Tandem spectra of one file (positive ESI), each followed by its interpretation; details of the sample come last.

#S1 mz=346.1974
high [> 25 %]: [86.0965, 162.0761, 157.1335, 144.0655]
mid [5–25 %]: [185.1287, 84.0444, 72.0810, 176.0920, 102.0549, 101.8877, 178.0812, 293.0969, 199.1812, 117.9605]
C15H28N3O6+; most likely C15H27N3O6 as [M+H]+. No structure assigned. Estimated probability 0.98. RT 108 s.
Annotated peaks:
  72.0810: C4H10N+
  84.0444: C4H6NO+
  86.0965: C5H12N+
  102.0549: C4H8NO2+
  144.0655: C6H10NO3+
  157.1335: C8H17N2O+
  162.0761: C6H12NO4+
  176.0920: C7H14NO4+
  178.0812: C5H12N3O4+
  185.1287: C9H17N2O2+
  199.1812: C11H23N2O+

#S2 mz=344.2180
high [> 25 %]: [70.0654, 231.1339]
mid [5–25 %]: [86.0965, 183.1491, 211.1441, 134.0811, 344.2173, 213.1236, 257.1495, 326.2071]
Level 3: related to the [M+H]+ ion of diprotin A, CCC(C)C(N)C(=O)N1CCCC1C(=O)NC(C(=O)O)C(C)CC, with +O -CH2 (+1.9793 Da). Formula C16H29N3O5, [M+H]+. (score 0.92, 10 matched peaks). RT 139 s.
Annotated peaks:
  70.0654: C4H8N+
  86.0965: C5H12N+
  134.0811: C5H12NO3+
  183.1491: C10H19N2O+
  211.1441: C11H19N2O2+
  213.1236: C10H17N2O3+
  231.1339: C10H19N2O4+
  344.2173: C16H30N3O5+ precursor

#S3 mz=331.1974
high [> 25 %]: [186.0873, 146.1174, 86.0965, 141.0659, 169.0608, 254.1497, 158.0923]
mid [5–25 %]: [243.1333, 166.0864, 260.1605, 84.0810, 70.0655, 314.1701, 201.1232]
C14H27N4O5+; most likely C14H26N4O5 as [M+H]+. No structure assigned. Estimated probability 0.98. RT 133 s.
Annotated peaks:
  70.0655: C4H8N+
  84.0810: C5H10N+
  86.0965: C5H12N+
  141.0659: C6H9N2O2+
  146.1174: C7H16NO2+
  158.0923: C6H12N3O2+
  166.0864: C9H12NO2+
  169.0608: C7H9N2O3+
  186.0873: C7H12N3O3+
  201.1232: C9H17N2O3+
  243.1333: C11H19N2O4+ (loss of C3H8N2O)
  254.1497: C12H20N3O3+ (loss of C2H7NO2)
  260.1605: C11H22N3O4+ (loss of C3H5NO)
  314.1701: C14H24N3O5+ (loss of NH3)

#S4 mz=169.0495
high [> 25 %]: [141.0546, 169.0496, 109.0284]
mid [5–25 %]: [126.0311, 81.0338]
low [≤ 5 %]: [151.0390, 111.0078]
C8H9O4+; most likely C8H8O4 as [M+H]+. No structure assigned. Estimated probability 0.84. RT 88 s.
Annotated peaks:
  81.0338: C5H5O+ (loss of C3H4O3)
  109.0284: C6H5O2+ (loss of C2H4O2)
  111.0078: C5H3O3+ (loss of C3H6O)
  126.0311: C6H6O3+•
  141.0546: C7H9O3+ (loss of CO)
  151.0390: C8H7O3+ (loss of H2O)
  169.0496: C8H9O4+ precursor
Possible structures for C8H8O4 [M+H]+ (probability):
  2,6-Dimethoxyquinone, COC1=CC(=O)C=C(OC)C1=O 0.30
  2,5-Dimethoxy-1,4-benzoquinone, COC1=CC(=O)C(OC)=CC1=O 0.17
  4,5-dimethoxycyclohexa-3,5-diene-1,2-dione, COC1=CC(=O)C(=O)C=C1OC 0.09
  3,5-dimethoxycyclohexa-3,5-diene-1,2-dione, COC1=CC(=O)C(=O)C(OC)=C1 0.05
  other 0.39

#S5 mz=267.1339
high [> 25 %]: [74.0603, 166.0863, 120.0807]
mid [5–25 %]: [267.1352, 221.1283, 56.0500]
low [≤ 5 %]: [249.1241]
[M+H]+, C13H18N2O4, CC(O)C(N)C(=O)NC(Cc1ccccc1)C(=O)O, H-Thr-Phe-OH [level 2]. Compound class: Organic acids and derivatives > Carboxylic acids and derivatives. RT 55 s.
Annotated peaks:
  56.0500: C3H6N+
  74.0603: C3H8NO+
  120.0807: C8H10N+ phenylalanine immonium
  166.0863: C9H12NO2+ from *NC(Cc1ccccc1)C(=O)O
  221.1283: C12H17N2O2+ (loss of CH2O2)
  249.1241: C13H17N2O3+ (loss of H2O)
  267.1352: C13H19N2O4+ precursor

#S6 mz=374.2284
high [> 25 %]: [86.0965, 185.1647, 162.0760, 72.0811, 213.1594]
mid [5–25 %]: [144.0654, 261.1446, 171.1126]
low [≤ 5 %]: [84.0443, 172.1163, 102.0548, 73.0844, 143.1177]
C17H32N3O6+; most likely C17H31N3O6 as [M+H]+. No structure assigned. Estimated probability 0.97. RT 134 s.
Annotated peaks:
  72.0811: C4H10N+
  84.0443: C4H6NO+
  86.0965: C5H12N+
  102.0548: C4H8NO2+
  143.1177: C7H15N2O+
  144.0654: C6H10NO3+
  162.0760: C6H12NO4+
  171.1126: C8H15N2O2+
  185.1647: C10H21N2O+
  213.1594: C11H21N2O2+
  261.1446: C11H21N2O5+

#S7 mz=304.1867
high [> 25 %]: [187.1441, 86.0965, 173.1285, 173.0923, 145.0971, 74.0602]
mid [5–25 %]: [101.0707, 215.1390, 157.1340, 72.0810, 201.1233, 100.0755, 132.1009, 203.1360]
C13H26N3O5+; most likely C13H25N3O5 as [M+H]+. No structure assigned. Estimated probability 0.95. RT 57 s.
Annotated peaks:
  72.0810: C4H10N+
  74.0602: C3H8NO+
  86.0965: C5H12N+
  100.0755: C5H10NO+
  101.0707: C4H9N2O+
  132.1009: C6H14NO2+
  145.0971: C6H13N2O2+
  157.1340: C8H17N2O+
  173.0923: C7H13N2O3+
  173.1285: C8H17N2O2+
  187.1441: C9H19N2O2+
  201.1233: C9H17N2O3+
  215.1390: C10H19N2O3+ (loss of C3H7NO2)
Possible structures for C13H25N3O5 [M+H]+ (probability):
  Thr-Ala-Ile, CCC(C)C(NC(=O)C(C)NC(=O)C(N)C(C)O)C(=O)O 0.11
  other 0.89

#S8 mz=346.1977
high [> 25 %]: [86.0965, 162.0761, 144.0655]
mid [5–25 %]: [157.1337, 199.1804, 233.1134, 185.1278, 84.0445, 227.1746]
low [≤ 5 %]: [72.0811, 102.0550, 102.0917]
C15H28N3O6+; most likely C15H27N3O6 as [M+H]+. No structure assigned. Estimated probability 0.97. RT 74 s.
Annotated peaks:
  72.0811: C4H10N+
  84.0445: C4H6NO+
  86.0965: C5H12N+
  102.0550: C4H8NO2+
  102.0917: C5H12NO+
  144.0655: C6H10NO3+
  157.1337: C8H17N2O+
  162.0761: C6H12NO4+
  185.1278: C9H17N2O2+
  199.1804: C11H23N2O+
  227.1746: C12H23N2O2+
  233.1134: C9H17N2O5+

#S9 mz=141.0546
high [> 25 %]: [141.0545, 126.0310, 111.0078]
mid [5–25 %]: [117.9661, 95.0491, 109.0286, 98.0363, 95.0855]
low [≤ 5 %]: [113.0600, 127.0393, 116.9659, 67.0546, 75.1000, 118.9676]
The ion is C7H9O3+. May be an in-source fragment. Estimated probability 1.00. RT 104 s.
Annotated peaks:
  67.0546: C5H7+ (loss of C2H2O3)
  95.0491: C6H7O+ (loss of CH2O2)
  109.0286: C6H5O2+ (loss of CH4O)
  111.0078: C5H3O3+ (loss of C2H6)
  113.0600: C6H9O2+ (loss of CO)
  126.0310: C6H6O3+•
  127.0393: C6H7O3+ (loss of CH2)
  141.0545: C7H9O3+ precursor

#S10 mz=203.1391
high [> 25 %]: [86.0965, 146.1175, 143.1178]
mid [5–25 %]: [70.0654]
The ion is C9H19N2O3+. Class: Carboxylic acids and derivatives. Estimated probability 1.00. RT 114 s.
Annotated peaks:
  70.0654: C4H8N+
  86.0965: C5H12N+
  143.1178: C7H15N2O+ (loss of C2H4O2)
  146.1175: C7H16NO2+ (loss of C2H3NO)

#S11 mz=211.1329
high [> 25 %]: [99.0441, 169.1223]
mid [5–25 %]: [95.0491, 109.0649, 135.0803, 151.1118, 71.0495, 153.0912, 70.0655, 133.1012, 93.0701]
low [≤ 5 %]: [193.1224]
The ion is C12H19O3+. Estimated probability 1.00. RT 137 s.
Annotated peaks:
  71.0495: C4H7O+
  93.0701: C7H9+
  95.0491: C6H7O+
  99.0441: C5H7O2+
  109.0649: C7H9O+
  135.0803: C9H11O+ (loss of C3H8O2)
  151.1118: C10H15O+ (loss of C2H4O2)
  153.0912: C9H13O2+ (loss of C3H6O)
  169.1223: C10H17O2+ (loss of C2H2O)
  193.1224: C12H17O2+ (loss of H2O)

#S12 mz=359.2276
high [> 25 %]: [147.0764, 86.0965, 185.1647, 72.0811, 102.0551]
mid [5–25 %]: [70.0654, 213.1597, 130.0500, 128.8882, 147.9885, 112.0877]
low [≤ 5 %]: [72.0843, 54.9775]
C16H31N4O5+; most likely C16H30N4O5 as [M+H]+. No structure assigned. Class: Polypeptides. Estimated probability 0.98. RT 68 s.
Annotated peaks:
  70.0654: C4H8N+
  72.0811: C4H10N+
  86.0965: C5H12N+
  102.0551: C4H8NO2+
  112.0877: C5H10N3+
  130.0500: C5H8NO3+
  147.0764: C5H11N2O3+
  185.1647: C10H21N2O+
  213.1597: C11H21N2O2+
Possible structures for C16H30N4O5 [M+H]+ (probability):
  Leu-Val-Gln, CC(C)CC(N)C(=O)NC(C(=O)NC(CCC(N)=O)C(=O)O)C(C)C 0.12
  Ile-Val-Gln, CCC(C)C(N)C(=O)NC(C(=O)NC(CCC(N)=O)C(=O)O)C(C)C 0.06
  other 0.82

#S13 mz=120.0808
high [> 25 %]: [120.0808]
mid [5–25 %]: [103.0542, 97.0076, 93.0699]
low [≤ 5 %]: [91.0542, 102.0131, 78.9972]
The ion is C8H10N+. Estimated probability 1.00. RT 87 s.
Annotated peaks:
  91.0542: C7H7+ (loss of CH3N)
  93.0699: C7H9+ (loss of HCN)
  103.0542: C8H7+ (loss of NH3)
  120.0808: C8H10N+ precursor

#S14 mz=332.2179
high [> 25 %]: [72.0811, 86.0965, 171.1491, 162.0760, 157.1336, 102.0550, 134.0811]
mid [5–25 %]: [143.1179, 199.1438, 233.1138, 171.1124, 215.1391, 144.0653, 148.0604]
C15H30N3O5+; most likely C15H29N3O5 as [M+H]+. No structure assigned. Estimated probability 0.93. RT 69 s.
Annotated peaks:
  72.0811: C4H10N+
  86.0965: C5H12N+
  102.0550: C4H8NO2+
  134.0811: C5H12NO3+
  143.1179: C7H15N2O+
  144.0653: C6H10NO3+
  148.0604: C5H10NO4+
  157.1336: C8H17N2O+
  162.0760: C6H12NO4+
  171.1124: C8H15N2O2+
  171.1491: C9H19N2O+
  199.1438: C10H19N2O2+
  215.1391: C10H19N2O3+
  233.1138: C9H17N2O5+ (loss of C6H13N)

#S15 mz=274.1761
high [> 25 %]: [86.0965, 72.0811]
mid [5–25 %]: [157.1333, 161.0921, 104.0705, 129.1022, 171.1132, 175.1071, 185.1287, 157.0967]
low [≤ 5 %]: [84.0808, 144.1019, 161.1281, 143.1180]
C12H24N3O4+; most likely C12H23N3O4 as [M+H]+. No structure assigned. Class: Polypeptides. Estimated probability 0.95. RT 60 s.
Annotated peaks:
  72.0811: C4H10N+
  84.0808: C5H10N+
  86.0965: C5H12N+
  104.0705: C4H10NO2+
  129.1022: C6H13N2O+
  143.1180: C7H15N2O+
  144.1019: C7H14NO2+
  157.0967: C7H13N2O2+
  157.1333: C8H17N2O+
  161.0921: C6H13N2O3+
  161.1281: C7H17N2O2+
  171.1132: C8H15N2O2+
  175.1071: C7H15N2O3+ (loss of C5H9NO)
  185.1287: C9H17N2O2+ (loss of C3H7NO2)
Possible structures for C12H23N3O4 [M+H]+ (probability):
  Leu-Ala-Ala, CC(C)CC(N)C(=O)NC(C)C(=O)NC(C)C(=O)O 0.16
  Ile-Ala-Ala, CCC(C)C(N)C(=O)NC(C)C(=O)NC(C)C(=O)O 0.15
  other 0.69

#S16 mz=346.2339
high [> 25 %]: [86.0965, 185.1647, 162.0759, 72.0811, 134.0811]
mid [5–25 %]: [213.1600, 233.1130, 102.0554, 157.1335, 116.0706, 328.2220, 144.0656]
C16H32N3O5+; most likely C16H31N3O5 as [M+H]+. No structure assigned. Class: Polypeptides. Estimated probability 0.96. RT 132 s.
Annotated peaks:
  72.0811: C4H10N+
  86.0965: C5H12N+
  102.0554: C4H8NO2+
  116.0706: C5H10NO2+
  134.0811: C5H12NO3+
  144.0656: C6H10NO3+
  157.1335: C8H17N2O+
  162.0759: C6H12NO4+
  185.1647: C10H21N2O+
  213.1600: C11H21N2O2+
  233.1130: C9H17N2O5+

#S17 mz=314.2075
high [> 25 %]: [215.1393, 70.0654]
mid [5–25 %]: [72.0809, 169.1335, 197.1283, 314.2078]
C15H28N3O4+; most likely C15H27N3O4 as [M+H]+. No structure assigned. Estimated probability 0.98. RT 64 s.
Annotated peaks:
  70.0654: C4H8N+
  72.0809: C4H10N+
  169.1335: C9H17N2O+
  197.1283: C10H17N2O2+
  215.1393: C10H19N2O3+ (loss of C5H9NO)
  314.2078: C15H28N3O4+ precursor
Possible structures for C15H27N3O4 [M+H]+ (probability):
  Val-Pro-Val, CC(C)C(N)C(=O)N1CCCC1C(=O)NC(C(=O)O)C(C)C 0.22
  Pro-Val-Val, CC(C)C(NC(=O)C(NC(=O)C1CCCN1)C(C)C)C(=O)O 0.08
  Val-Val-Pro, CC(C)C(N)C(=O)NC(C(=O)N1CCCC1C(=O)O)C(C)C 0.06
  other 0.64

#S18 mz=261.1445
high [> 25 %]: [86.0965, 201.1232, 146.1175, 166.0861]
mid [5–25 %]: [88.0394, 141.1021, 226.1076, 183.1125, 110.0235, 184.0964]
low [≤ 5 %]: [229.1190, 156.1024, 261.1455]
Level 3: related to the [M+H]+ ion of aspartylleucine, CC(C)CC(NC(=O)C(N)CC(=O)O)C(=O)O, with +CH2 (+14.0157 Da). Ion C11H21N2O5+, neutral C11H20N2O5. Most simply one more CH2 (methylated form or homolog), position undetermined. The link is tentative. RT 122 s.
Annotated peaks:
  86.0965: C5H12N+
  88.0394: C3H6NO2+
  110.0235: C5H4NO2+
  141.1021: C7H13N2O+
  146.1175: C7H16NO2+
  156.1024: C8H14NO2+
  166.0861: C9H12NO2+ (loss of C2H9NO3)
  183.1125: C9H15N2O2+ (loss of C2H6O3)
  184.0964: C9H14NO3+ (loss of C2H7NO2)
  201.1232: C9H17N2O3+ (loss of C2H4O2)
  226.1076: C11H16NO4+ (loss of H2O + NH3)
  229.1190: C10H17N2O4+ (loss of CH4O)
  261.1455: C11H21N2O5+ precursor

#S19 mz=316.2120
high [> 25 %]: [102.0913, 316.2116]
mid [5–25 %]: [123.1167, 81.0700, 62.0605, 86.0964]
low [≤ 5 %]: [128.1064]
C16H30NO5+; most likely C16H29NO5 as [M+H]+. No structure assigned. Class: Fatty Acyls. Estimated probability 0.97. RT 122 s.
Annotated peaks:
  62.0605: C2H8NO+
  81.0700: C6H9+
  86.0964: C5H12N+
  102.0913: C5H12NO+
  123.1167: C9H15+
  128.1064: C7H14NO+
  316.2116: C16H30NO5+ precursor
Possible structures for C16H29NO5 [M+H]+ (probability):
  COC(=O)CCC(=O)OCCN1C(C)(C)CC(O)CC1(C)C 0.10
  CC1(C)CC(OC(=O)CCCC(=O)O)CC(C)(C)N1CCO (in silico) 0.04
  COC(=O)CCC(=O)OC1CC(C)(C)N(CCO)C(C)(C)C1 (in silico) 0.04
  other 0.82

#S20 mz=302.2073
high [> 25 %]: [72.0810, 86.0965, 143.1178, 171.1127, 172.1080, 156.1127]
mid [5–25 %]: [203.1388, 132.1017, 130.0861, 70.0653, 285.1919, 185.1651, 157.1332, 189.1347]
C14H28N3O4+; most likely C14H27N3O4 as [M+H]+. No structure assigned. Estimated probability 0.93. RT 140 s.
Annotated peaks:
  70.0653: C4H8N+
  72.0810: C4H10N+
  86.0965: C5H12N+
  130.0861: C6H12NO2+
  132.1017: C6H14NO2+
  143.1178: C7H15N2O+
  156.1127: C7H14N3O+
  157.1332: C8H17N2O+
  171.1127: C8H15N2O2+
  172.1080: C7H14N3O2+
  185.1651: C10H21N2O+
  203.1388: C9H19N2O3+ (loss of C5H9NO)
Possible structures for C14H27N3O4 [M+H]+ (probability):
  Ala-Val-Ile, CCC(C)C(NC(=O)C(NC(=O)C(C)N)C(C)C)C(=O)O 0.17
  Ala-Val-Leu, CC(C)CC(NC(=O)C(NC(=O)C(C)N)C(C)C)C(=O)O 0.12
  other 0.71

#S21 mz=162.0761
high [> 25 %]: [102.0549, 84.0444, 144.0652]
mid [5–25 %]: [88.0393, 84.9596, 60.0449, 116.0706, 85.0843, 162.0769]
The ion is C6H12NO4+. Class: Carboxylic acids and derivatives. Estimated probability 1.00. RT 68 s.
Annotated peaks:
  60.0449: C2H6NO+
  84.0444: C4H6NO+ (loss of C2H6O3)
  88.0393: C3H6NO2+ (loss of C3H6O2)
  102.0549: C4H8NO2+ (loss of C2H4O2)
  116.0706: C5H10NO2+ (loss of CH2O2)
  144.0652: C6H10NO3+ (loss of H2O)
  162.0769: C6H12NO4+ precursor

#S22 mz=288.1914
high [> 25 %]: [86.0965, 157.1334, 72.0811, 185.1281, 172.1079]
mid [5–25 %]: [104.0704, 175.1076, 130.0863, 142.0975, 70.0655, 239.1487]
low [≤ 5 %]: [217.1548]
C13H26N3O4+; most likely C13H25N3O4 as [M+H]+. No structure assigned. Class: Polypeptides. Estimated probability 0.94. RT 103 s.
Annotated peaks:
  70.0655: C4H8N+
  72.0811: C4H10N+
  86.0965: C5H12N+
  104.0704: C4H10NO2+
  130.0863: C6H12NO2+
  142.0975: C6H12N3O+
  157.1334: C8H17N2O+
  172.1079: C7H14N3O2+
  175.1076: C7H15N2O3+
  185.1281: C9H17N2O2+
  217.1548: C10H21N2O3+ (loss of C3H5NO)

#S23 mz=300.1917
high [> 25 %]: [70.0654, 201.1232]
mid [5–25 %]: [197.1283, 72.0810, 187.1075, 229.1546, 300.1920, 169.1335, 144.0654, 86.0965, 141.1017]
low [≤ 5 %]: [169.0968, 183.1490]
C14H26N3O4+; most likely C14H25N3O4 as [M+H]+. No structure assigned. Estimated probability 0.97. RT 67 s.
Annotated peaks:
  70.0654: C4H8N+
  72.0810: C4H10N+
  86.0965: C5H12N+
  141.1017: C7H13N2O+
  144.0654: C6H10NO3+
  169.0968: C8H13N2O2+
  169.1335: C9H17N2O+
  183.1490: C10H19N2O+
  187.1075: C8H15N2O3+
  197.1283: C10H17N2O2+
  201.1232: C9H17N2O3+ (loss of C5H9NO)
  229.1546: C11H21N2O3+ (loss of C3H5NO)
  300.1920: C14H26N3O4+ precursor

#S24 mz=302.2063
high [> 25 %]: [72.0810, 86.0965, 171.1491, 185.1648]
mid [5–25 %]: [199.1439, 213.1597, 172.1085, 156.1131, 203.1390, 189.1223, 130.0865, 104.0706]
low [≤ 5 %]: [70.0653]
C14H28N3O4+; most likely C14H27N3O4 as [M+H]+. No structure assigned. Class: Polypeptides. Estimated probability 0.94. RT 81 s.
Annotated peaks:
  70.0653: C4H8N+
  72.0810: C4H10N+
  86.0965: C5H12N+
  104.0706: C4H10NO2+
  130.0865: C6H12NO2+
  156.1131: C7H14N3O+
  171.1491: C9H19N2O+
  172.1085: C7H14N3O2+
  185.1648: C10H21N2O+
  199.1439: C10H19N2O2+
  203.1390: C9H19N2O3+ (loss of C5H9NO)
  213.1597: C11H21N2O2+ (loss of C3H7NO2)

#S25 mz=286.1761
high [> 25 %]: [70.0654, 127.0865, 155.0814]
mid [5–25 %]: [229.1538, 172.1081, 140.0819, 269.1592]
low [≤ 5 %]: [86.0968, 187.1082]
C13H24N3O4+; most likely C13H23N3O4 as [M+H]+. No structure assigned. Estimated probability 0.97. RT 81 s.
Annotated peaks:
  70.0654: C4H8N+
  86.0968: C5H12N+
  127.0865: C6H11N2O+
  140.0819: C6H10N3O+
  155.0814: C7H11N2O2+
  172.1081: C7H14N3O2+
  187.1082: C8H15N2O3+ (loss of C5H9NO)
  229.1538: C11H21N2O3+ (loss of C2H3NO)
Possible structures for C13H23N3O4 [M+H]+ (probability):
  Gly-Pro-Ile, CCC(C)C(NC(=O)C1CCCN1C(=O)CN)C(=O)O 0.15
  Gly-Pro-Leu, CC(C)CC(NC(=O)C1CCCN1C(=O)CN)C(=O)O 0.10
  other 0.75

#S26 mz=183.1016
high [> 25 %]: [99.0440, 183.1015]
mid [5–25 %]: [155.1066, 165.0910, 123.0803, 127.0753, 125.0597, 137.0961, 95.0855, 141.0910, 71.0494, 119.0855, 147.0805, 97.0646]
The ion is C10H15O3+. Estimated probability 1.00. RT 83 s.
Annotated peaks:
  71.0494: C4H7O+
  95.0855: C7H11+ (loss of C3H4O3)
  97.0646: C6H9O+ (loss of C4H6O2)
  99.0440: C5H7O2+ (loss of C5H8O)
  119.0855: C9H11+ (loss of CH2O2 + H2O)
  123.0803: C8H11O+ (loss of C2H4O2)
  125.0597: C7H9O2+ (loss of C3H6O)
  127.0753: C7H11O2+ (loss of C3H4O)
  137.0961: C9H13O+ (loss of CH2O2)
  141.0910: C8H13O2+ (loss of C2H2O)
  147.0805: C10H11O+ (loss of 2 H2O)
  155.1066: C9H15O2+ (loss of CO)
  165.0910: C10H13O2+ (loss of H2O)
  183.1015: C10H15O3+ precursor

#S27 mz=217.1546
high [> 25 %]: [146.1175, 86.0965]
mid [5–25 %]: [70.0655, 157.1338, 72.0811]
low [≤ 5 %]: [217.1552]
C10H21N2O3+; most likely C10H20N2O3 as [M+H]+. No structure assigned. Class: Carboxylic acids and derivatives. Estimated probability 0.99. RT 120 s.
Annotated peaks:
  70.0655: C4H8N+
  72.0811: C4H10N+
  86.0965: C5H12N+
  146.1175: C7H16NO2+ (loss of C3H5NO)
  157.1338: C8H17N2O+ (loss of C2H4O2)
  217.1552: C10H21N2O3+ precursor

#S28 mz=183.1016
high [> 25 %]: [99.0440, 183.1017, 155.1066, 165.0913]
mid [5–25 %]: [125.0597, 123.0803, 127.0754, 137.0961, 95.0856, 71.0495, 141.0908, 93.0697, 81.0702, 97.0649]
The ion is C10H15O3+. Estimated probability 1.00. RT 105 s.
Annotated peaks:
  71.0495: C4H7O+
  81.0702: C6H9+
  93.0697: C7H9+ (loss of C3H6O3)
  95.0856: C7H11+ (loss of C3H4O3)
  97.0649: C6H9O+ (loss of C4H6O2)
  99.0440: C5H7O2+ (loss of C5H8O)
  123.0803: C8H11O+ (loss of C2H4O2)
  125.0597: C7H9O2+ (loss of C3H6O)
  127.0754: C7H11O2+ (loss of C3H4O)
  137.0961: C9H13O+ (loss of CH2O2)
  141.0908: C8H13O2+ (loss of C2H2O)
  155.1066: C9H15O2+ (loss of CO)
  165.0913: C10H13O2+ (loss of H2O)
  183.1017: C10H15O3+ precursor

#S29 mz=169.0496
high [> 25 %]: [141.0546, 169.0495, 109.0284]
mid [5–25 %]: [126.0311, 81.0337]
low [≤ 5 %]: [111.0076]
C8H9O4+; most likely C8H8O4 as [M+H]+. No structure assigned. Estimated probability 0.85. RT 110 s.
Annotated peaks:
  81.0337: C5H5O+ (loss of C3H4O3)
  109.0284: C6H5O2+ (loss of C2H4O2)
  111.0076: C5H3O3+ (loss of C3H6O)
  126.0311: C6H6O3+•
  141.0546: C7H9O3+ (loss of CO)
  169.0495: C8H9O4+ precursor
Possible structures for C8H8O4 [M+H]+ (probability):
  2,6-Dimethoxyquinone, COC1=CC(=O)C=C(OC)C1=O 0.30
  2,5-Dimethoxy-1,4-benzoquinone, COC1=CC(=O)C(OC)=CC1=O 0.17
  4,5-dimethoxycyclohexa-3,5-diene-1,2-dione, COC1=CC(=O)C(=O)C=C1OC 0.09
  3,5-dimethoxycyclohexa-3,5-diene-1,2-dione, COC1=CC(=O)C(=O)C(OC)=C1 0.05
  other 0.39

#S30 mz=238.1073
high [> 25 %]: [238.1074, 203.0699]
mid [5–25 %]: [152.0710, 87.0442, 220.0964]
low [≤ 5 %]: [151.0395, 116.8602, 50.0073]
The ion is C12H16NO4+. Estimated probability 0.99. RT 107 s.
Annotated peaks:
  87.0442: C4H7O2+
  151.0395: C8H7O3+ (loss of C4H9NO)
  152.0710: C8H10NO2+ (loss of C4H6O2)
  203.0699: C12H11O3+ (loss of H2O + NH3)
  220.0964: C12H14NO3+ (loss of H2O)
  238.1074: C12H16NO4+ precursor

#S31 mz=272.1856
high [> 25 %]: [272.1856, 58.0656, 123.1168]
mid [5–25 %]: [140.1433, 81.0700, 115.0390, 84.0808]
C14H26NO4+; most likely C14H25NO4 as [M+H]+. No structure assigned. Class: Fatty Acyls. Estimated probability 0.98. RT 133 s.
Annotated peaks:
  58.0656: C3H8N+
  81.0700: C6H9+
  84.0808: C5H10N+
  115.0390: C5H7O3+
  123.1168: C9H15+
  140.1433: C9H18N+
  272.1856: C14H26NO4+ precursor
Possible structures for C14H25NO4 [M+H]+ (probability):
  COC(=O)CCC(=O)OC1CC(C)(C)NC(C)(C)C1 0.25
  CC1(C)CC(OC(=O)CCCC(=O)O)CC(C)(C)N1 0.23
  CC(CC(=O)OC1CC(C)(C)NC(C)(C)C1)C(=O)O 0.04
  other 0.48

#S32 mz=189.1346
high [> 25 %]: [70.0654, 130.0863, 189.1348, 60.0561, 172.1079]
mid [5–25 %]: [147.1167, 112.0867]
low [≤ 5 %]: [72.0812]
Arginine methyl ester, C7H16N4O2, [M+H]+, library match (level 2). SMILES COC(=O)C(N)CCCN=C(N)N. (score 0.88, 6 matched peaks). RT 65 s.
Annotated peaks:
  70.0654: C4H8N+
  112.0867: C5H10N3+ (loss of C2H7NO2)
  130.0863: C6H12NO2+ from *CCCC(N)C(=O)OC
  172.1079: C7H14N3O2+ (loss of NH3)
  189.1348: C7H17N4O2+ precursor

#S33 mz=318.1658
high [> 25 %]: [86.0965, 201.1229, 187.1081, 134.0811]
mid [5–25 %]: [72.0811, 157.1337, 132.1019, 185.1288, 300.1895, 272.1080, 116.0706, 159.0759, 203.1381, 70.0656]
C13H24N3O6+; most likely C13H23N3O6 as [M+H]+. No structure assigned. Class: Polypeptides. Estimated probability 0.97. RT 63 s.
Annotated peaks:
  70.0656: C4H8N+
  72.0811: C4H10N+
  86.0965: C5H12N+
  116.0706: C5H10NO2+
  132.1019: C6H14NO2+
  134.0811: C5H12NO3+
  157.1337: C8H17N2O+
  159.0759: C6H11N2O3+
  185.1288: C9H17N2O2+
  187.1081: C8H15N2O3+
  201.1229: C9H17N2O3+
  203.1381: C9H19N2O3+

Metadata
Source given for the study: environmental samples
Acquired on: Q Exactive
Method: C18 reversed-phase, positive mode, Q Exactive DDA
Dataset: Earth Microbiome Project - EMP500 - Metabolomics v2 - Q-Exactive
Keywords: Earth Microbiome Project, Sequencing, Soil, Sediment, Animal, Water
